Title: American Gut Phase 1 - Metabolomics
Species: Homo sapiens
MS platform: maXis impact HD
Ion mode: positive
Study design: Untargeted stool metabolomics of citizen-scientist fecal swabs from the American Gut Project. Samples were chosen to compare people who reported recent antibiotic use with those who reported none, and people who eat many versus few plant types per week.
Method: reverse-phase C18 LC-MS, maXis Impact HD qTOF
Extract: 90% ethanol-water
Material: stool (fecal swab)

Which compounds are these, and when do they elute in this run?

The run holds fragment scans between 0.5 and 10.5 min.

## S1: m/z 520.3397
Mz 520.3400 Int 999 C26H51NO7P+ precursor
Mz 184.0740 Int 789 C5H15NO4P+
Mz 104.1076 Int 301 C5H14NO+
Mz 502.3190 Int 69
Mz 472.1871 Int 41
Mz 461.2517 Int 40
Mz 99.0790 Int 36
Mz 125.0017 Int 35
Mz 185.0788 Int 35
Mz 341.2026 Int 34
Mz 126.0068 Int 31
Mz 201.1652 Int 30
Mz 149.1342 Int 29
Mz 137.0988 Int 27
Mz 151.1555 Int 26
Mz 177.1271 Int 26
Mz 468.7877 Int 25
Mz 454.1745 Int 24
## S2: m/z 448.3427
Mz 430.3322 Int 999 C27H44NO3+ (loss of H2O)
Mz 431.3377 Int 277
Mz 128.0709 Int 128 C6H10NO2+
Mz 448.3437 Int 119 C27H46NO4+ precursor
Mz 432.3378 Int 99
Mz 446.3253 Int 83
Mz 429.3283 Int 61
Mz 428.3157 Int 55
Mz 161.1340 Int 31
Mz 273.2228 Int 25
Mz 431.8047 Int 23
Mz 433.9675 Int 23
Mz 314.2723 Int 22
Mz 251.1112 Int 22
Mz 414.3271 Int 22
Mz 411.2893 Int 21
Mz 344.1679 Int 20
## S3: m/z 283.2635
Mz 247.2423 Int 999 C18H31+ (loss of 2 H2O)
Mz 265.2526 Int 850 C18H33O+ (loss of H2O)
Mz 85.1021 Int 461
Mz 83.0863 Int 459 C6H11+
Mz 153.1279 Int 444 C10H17O+
Mz 81.0710 Int 376
Mz 111.1181 Int 343
Mz 97.1017 Int 334 C7H13+
Mz 139.1124 Int 332 C9H15O+
Mz 95.0868 Int 316
Mz 163.1486 Int 312
Mz 283.2608 Int 299 C18H35O2+ precursor
Mz 121.1013 Int 294 C9H13+
Mz 191.1824 Int 264
Mz 125.0954 Int 261 C8H13O+
Mz 181.1604 Int 260
Mz 149.1317 Int 260 C11H17+
Mz 135.1172 Int 259 C10H15+
## S4: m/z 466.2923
Mz 325.2732 Int 999 C20H37O3+
Mz 326.2753 Int 206
Mz 313.2306 Int 131
Mz 271.1427 Int 128
Mz 95.0885 Int 121
Mz 420.1830 Int 121
Mz 173.0237 Int 115
Mz 409.2313 Int 112
Mz 422.2025 Int 112
Mz 123.1173 Int 108 C9H15+
Mz 460.1913 Int 108
Mz 466.2929 Int 108 C22H45NO7P+ precursor
Mz 327.2752 Int 94
Mz 107.0864 Int 89
Mz 217.1630 Int 85
Mz 137.0568 Int 80
Mz 232.0796 Int 80
Mz 160.9725 Int 78
## S5: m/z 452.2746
Mz 311.2603 Int 999
Mz 422.1339 Int 161
Mz 423.1657 Int 161
Mz 315.2345 Int 151
Mz 436.2469 Int 145 C20H39NO7P+ (loss of CH4)
Mz 83.0880 Int 132
Mz 259.1092 Int 132
Mz 312.2654 Int 132
Mz 445.1667 Int 129
Mz 361.0013 Int 116
Mz 190.1237 Int 112
Mz 282.2809 Int 109
Mz 404.1359 Int 109
Mz 165.0376 Int 106
Mz 410.1641 Int 106
Mz 221.1119 Int 103
Mz 433.2911 Int 103
Mz 444.1476 Int 103
## S6: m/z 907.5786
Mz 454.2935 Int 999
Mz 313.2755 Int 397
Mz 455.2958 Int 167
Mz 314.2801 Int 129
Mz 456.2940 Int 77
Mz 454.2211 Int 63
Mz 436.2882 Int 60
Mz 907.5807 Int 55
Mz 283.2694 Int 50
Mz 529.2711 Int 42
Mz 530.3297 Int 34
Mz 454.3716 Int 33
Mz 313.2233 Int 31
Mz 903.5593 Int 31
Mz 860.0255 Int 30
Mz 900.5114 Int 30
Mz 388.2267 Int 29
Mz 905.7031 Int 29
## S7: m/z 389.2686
Mz 371.2584 Int 999 C24H35O3+ (loss of H2O)
Mz 325.2530 Int 399 C23H33O+ (loss of CH2O2 + H2O)
Mz 372.2622 Int 165
Mz 353.2484 Int 149 C24H33O2+ (loss of 2 H2O)
Mz 147.1174 Int 100 C11H15+
Mz 389.2712 Int 85 C24H37O4+ precursor
Mz 326.2574 Int 60
Mz 145.1026 Int 58
Mz 335.2359 Int 56 C24H31O+ (loss of 3 H2O)
Mz 199.1485 Int 48 C15H19+
Mz 307.2438 Int 46
Mz 354.2489 Int 44
Mz 211.1460 Int 35
Mz 213.1635 Int 34
Mz 171.1172 Int 32
Mz 373.2624 Int 29
Mz 169.1054 Int 24
Mz 197.1330 Int 23
## S8: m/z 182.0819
Mz 165.0558 Int 999
Mz 136.0757 Int 770 C8H10NO+ (loss of CH2O2)
Mz 182.0821 Int 436 C9H12NO3+ precursor
Mz 123.0447 Int 189 C7H7O2+ (loss of C2H5NO)
Mz 147.0442 Int 145 C9H7O2+ (loss of H2O + NH3)
Mz 119.0501 Int 127
Mz 159.9702 Int 87
Mz 137.0800 Int 85
Mz 91.0548 Int 56 C7H7+ (loss of C2H5NO3)
Mz 166.0569 Int 56
Mz 97.9718 Int 31
Mz 158.9706 Int 31
Mz 113.9675 Int 27
Mz 136.9653 Int 27
Mz 95.0438 Int 22
Mz 143.8627 Int 22
Mz 154.0917 Int 22
Mz 148.0528 Int 20
## S9: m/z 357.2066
Mz 339.1956 Int 999 C22H27O3+ (loss of H2O)
Mz 121.0656 Int 334
Mz 311.2013 Int 309 C21H27O2+ (loss of CH2O2)
Mz 293.1909 Int 280 C21H25O+ (loss of CH2O2 + H2O)
Mz 265.1607 Int 256
Mz 147.0815 Int 252
Mz 340.1983 Int 211
Mz 135.0806 Int 148 C9H11O+
Mz 225.1264 Int 138 C16H17O+
Mz 173.0963 Int 130 C12H13O+
Mz 357.2085 Int 102 C22H29O4+ precursor
Mz 253.1594 Int 91 C18H21O+
Mz 312.2041 Int 87
Mz 177.1284 Int 82
Mz 161.0959 Int 75 C11H13O+
Mz 137.0968 Int 70 C9H13O+
Mz 203.1429 Int 61 C14H19O+
Mz 171.0812 Int 54 C12H11O+
## S10: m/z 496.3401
Mz 496.3423 Int 999 C24H51NO7P+ precursor
Mz 184.0737 Int 704 C5H15NO4P+
Mz 104.1082 Int 335
Mz 155.0096 Int 171 C3H8O5P+
Mz 173.0228 Int 123
Mz 89.0615 Int 107
Mz 98.9864 Int 82
Mz 229.0500 Int 82
Mz 125.0018 Int 77
Mz 327.2898 Int 77 C20H39O3+
Mz 446.2865 Int 70
Mz 185.0756 Int 49
Mz 239.2374 Int 44 C16H31O+
Mz 221.1915 Int 42
Mz 199.1282 Int 41
Mz 135.0403 Int 39
Mz 247.0620 Int 39
Mz 131.0862 Int 35 C10H11+
## S11: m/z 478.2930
Mz 337.2742 Int 999 C21H37O3+
Mz 478.2954 Int 847 C23H45NO7P+ precursor
Mz 460.2879 Int 153
Mz 338.2768 Int 150
Mz 339.2816 Int 106
Mz 461.2768 Int 78
Mz 475.3158 Int 75
Mz 417.2435 Int 66
Mz 306.2757 Int 65
Mz 199.1370 Int 63
Mz 142.0268 Int 56 C2H9NO4P+
Mz 95.0875 Int 54
Mz 456.2061 Int 52
Mz 263.2380 Int 49 C18H31O+
Mz 232.7458 Int 47
Mz 357.2332 Int 47
Mz 476.3352 Int 47
Mz 121.1059 Int 46
## S12: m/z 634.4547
Mz 634.4529 Int 999 C33H64NO10+ precursor
Mz 133.0874 Int 247
Mz 617.4301 Int 206
Mz 247.2064 Int 168 C17H27O+
Mz 291.2337 Int 151
Mz 618.4228 Int 128 C32H60NO10+ (loss of CH4)
Mz 89.0599 Int 100 C4H9O2+
Mz 121.0649 Int 84 C8H9O+
Mz 631.4391 Int 75
Mz 177.1114 Int 69 C8H17O4+
Mz 87.0459 Int 63
Mz 209.1200 Int 61 C15H15N+•
Mz 628.3871 Int 60
Mz 147.0793 Int 56 C10H11O+
Mz 165.0908 Int 49 C10H13O2+
Mz 221.1408 Int 40 C13H19NO2+•
Mz 248.2076 Int 39
Mz 257.2242 Int 39
## S13: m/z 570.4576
Mz 570.4579 Int 999 C29H64NO9+ precursor
Mz 553.4297 Int 638 C29H61O9+ (loss of NH3)
Mz 133.0860 Int 329
Mz 89.0605 Int 258 C4H9O2+
Mz 554.4351 Int 188
Mz 177.1134 Int 84 C11H15NO+•
Mz 271.2622 Int 63 C17H35O2+
Mz 103.0372 Int 56
Mz 315.2960 Int 50
Mz 371.2310 Int 50
Mz 113.1347 Int 41
Mz 255.2323 Int 41 C16H31O2+
Mz 183.2121 Int 37
Mz 85.1011 Int 37 C6H13+
Mz 372.2254 Int 36
Mz 111.1197 Int 36
Mz 327.1962 Int 36
Mz 221.1359 Int 33
## S14: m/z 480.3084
Mz 339.2899 Int 999 C21H39O3+
Mz 480.3093 Int 311 C23H47NO7P+ precursor
Mz 340.2924 Int 310
Mz 325.2566 Int 153
Mz 477.2769 Int 142
Mz 434.2425 Int 135
Mz 165.0918 Int 117
Mz 145.0999 Int 99 C11H13+
Mz 371.2635 Int 85
Mz 192.1088 Int 69
Mz 83.0850 Int 67 C6H11+
Mz 97.1023 Int 66
Mz 309.2961 Int 60
Mz 183.1463 Int 56
Mz 476.1781 Int 55
Mz 168.1167 Int 52
Mz 89.0622 Int 51
Mz 478.2634 Int 51

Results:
S1 (520.3397): lysophosphatidylcholine; LPC 18:2; C26H50NO7P; [M+H]+. Double-bond position and branching are not determined. Retention 5.69 min.
S2 (448.3427): Composition C27H46NO4+; not identified further. Retention 3.87 min.
S3 (283.2635): Composition C18H35O2+; not identified further. Retention 6.49 min.
S4 (466.2923): Lipid: LPE 17:1 (C22H44NO7P, [M+H]+). Double-bond position and branching are not determined. Retention 5.65 min.
S5 (452.2746): Level 3: LPE 16:1 | C21H42NO7P | [M+H]+. Retention 5.38 min.
S6 (907.5786): Composition C42H89N2O14P2+; not identified further. Likely class: Glycerophospholipids. Retention 5.83 min.
S7 (389.2686): Composition C24H37O4+; not identified further. Likely class: Steroids and steroid derivatives. Retention 5.19 min.
S8 (182.0819): Putatively Tyrosine (C9H11NO3, [M+H]+): NC(Cc1ccc(O)cc1)C(=O)O. Retention 0.51 min.
S9 (357.2066): Ion C22H29O4+, likely [M+H]+ of C22H28O4; structure open. Retention 4.17 min.
Ranked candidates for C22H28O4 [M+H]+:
CC(C(=O)O)C1CCC2C3CCC4=CC(=O)C=CC4(C)C3C(=O)CC12C (0.08)
CC1CC2C3CCC4=CC(=O)C=CC4(C)C3CCC2(C)C1C(=O)C(=O)O (0.05)
CC(C(=O)O)C1CCC2C3CCC4=CC(=O)C=CC4(C)C3CC(=O)C12C (in silico) (0.05)
CC1CC2C3CCC4=CC(=O)C=CC4(C)C34OC4CC2(C)C1C(=O)CO (0.04)
other (0.78)
S10 (496.3401): Fragments are those of a lysophosphatidylcholine. Mass fits LPC 16:0, C24H50NO7P, as [M+H]+. Retention 5.86 min.
S11 (478.2930): Fragments are those of a lysophosphatidylethanolamine. Mass fits LPE 18:2, C23H44NO7P, as [M+H]+. Retention 5.66 min.
S12 (634.4547): Composition C33H64NO10+; not identified further. Retention 6.41 min.
S13 (570.4576): Ion C29H64NO9+, likely [M+NH4]+ of C29H60O9; structure open. Retention 6.92 min.
Ranked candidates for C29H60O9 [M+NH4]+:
CCCCCCCCCCCCCOCCOCCOCCOCCOCCOCCOCCOCCO (0.33)
CC(C)CCCCCCCCCCOCCOCCOCCOCCOCCOCCOCCOCCO (0.07)
other (0.60)
S14 (480.3084): lysophosphatidylethanolamine; LPE 18:1; C23H46NO7P; [M+H]+. The chain is known only by its carbons and double bonds. Retention 5.85 min.
